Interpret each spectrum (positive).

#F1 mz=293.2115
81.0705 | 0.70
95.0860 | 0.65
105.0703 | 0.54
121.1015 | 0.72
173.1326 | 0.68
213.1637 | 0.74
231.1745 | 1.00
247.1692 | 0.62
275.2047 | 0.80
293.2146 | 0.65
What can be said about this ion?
The ion is C18H29O3+. Observed at 3.7 min.

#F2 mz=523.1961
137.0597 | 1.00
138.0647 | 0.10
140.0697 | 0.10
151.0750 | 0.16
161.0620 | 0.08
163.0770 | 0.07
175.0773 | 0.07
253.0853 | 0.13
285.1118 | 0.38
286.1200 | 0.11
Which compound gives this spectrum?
Main product ions: 285.1118 C17H17O4+, 151.0750 C9H11O2+, 137.0597 C8H9O2+. Ion C29H31O9+, likely [M+H]+ of C29H30O9; structure open. Observed at 3.6 min.

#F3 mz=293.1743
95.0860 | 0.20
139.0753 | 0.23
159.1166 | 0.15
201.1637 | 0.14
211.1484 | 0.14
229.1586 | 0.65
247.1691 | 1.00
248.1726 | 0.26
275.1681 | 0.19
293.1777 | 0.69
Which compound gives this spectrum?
Fragment formulas: 247.1691 C16H23O2+, 229.1586 C16H21O+, 139.0753 C8H11O2+, 95.0860 C7H11+. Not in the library, but it fragments like a known compound (CC(C(=O)O)=C1CCC2(C)CCC(O)C(C)C2C1=O) offset by +26.0157 = +C2H2. Formula C17H24O4, [M+H]+. The formula is firmer than the structure. Observed at 3.6 min.

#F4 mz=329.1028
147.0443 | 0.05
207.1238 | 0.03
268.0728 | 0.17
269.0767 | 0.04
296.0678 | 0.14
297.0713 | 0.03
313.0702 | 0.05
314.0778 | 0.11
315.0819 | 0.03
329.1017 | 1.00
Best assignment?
Assigned ions: 313.0702 C17H13O6+, 147.0443 C9H7O2+. Ion C18H17O6+, likely [M+H]+ of C18H16O6; structure open. Observed at 3.7 min.
Structure candidates for C18H16O6 [M+H]+, most likely first: COc1ccc2c(=O)c(O)c(-c3ccc(OC)c(OC)c3)oc2c1: 7%; 2-(2-hydroxyphenyl)-5,6,7-trimethoxychromen-4-one, COc1cc2oc(-c3ccccc3O)cc(=O)c2c(OC)c1OC: 5%; 3-hydroxy-2-(2,3,4-trimethoxyphenyl)chromen-4-one, COc1ccc(-c2oc3ccccc3c(=O)c2O)c(OC)c1OC: 5%; COc1c(-c2ccc(O)c(C)c2)oc2cc(CO)cc(O)c2c1=O: 4%; something else: 79%

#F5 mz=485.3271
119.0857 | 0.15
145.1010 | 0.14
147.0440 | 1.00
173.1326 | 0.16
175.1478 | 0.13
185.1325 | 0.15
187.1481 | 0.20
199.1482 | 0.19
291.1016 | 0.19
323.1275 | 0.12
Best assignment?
Assigned ions: 199.1482 C15H19+, 187.1481 C14H19+, 147.0440 C9H7O2+. The ion is C30H45O5+. Observed at 3.6 min.

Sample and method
Organism listed for the study: Homo sapiens
MS platform: Q Exactive
Study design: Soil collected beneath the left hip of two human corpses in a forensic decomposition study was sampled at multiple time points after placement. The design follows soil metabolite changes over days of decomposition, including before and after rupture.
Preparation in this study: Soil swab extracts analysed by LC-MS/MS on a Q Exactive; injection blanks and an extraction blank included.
Time: 0 days since placement
Health: pre rupture
Treatment: corpse decomposition
Material: soil beneath corpse left hip
Setting: pine forest
Dataset: Soil from Forensics Body Decomposition Project
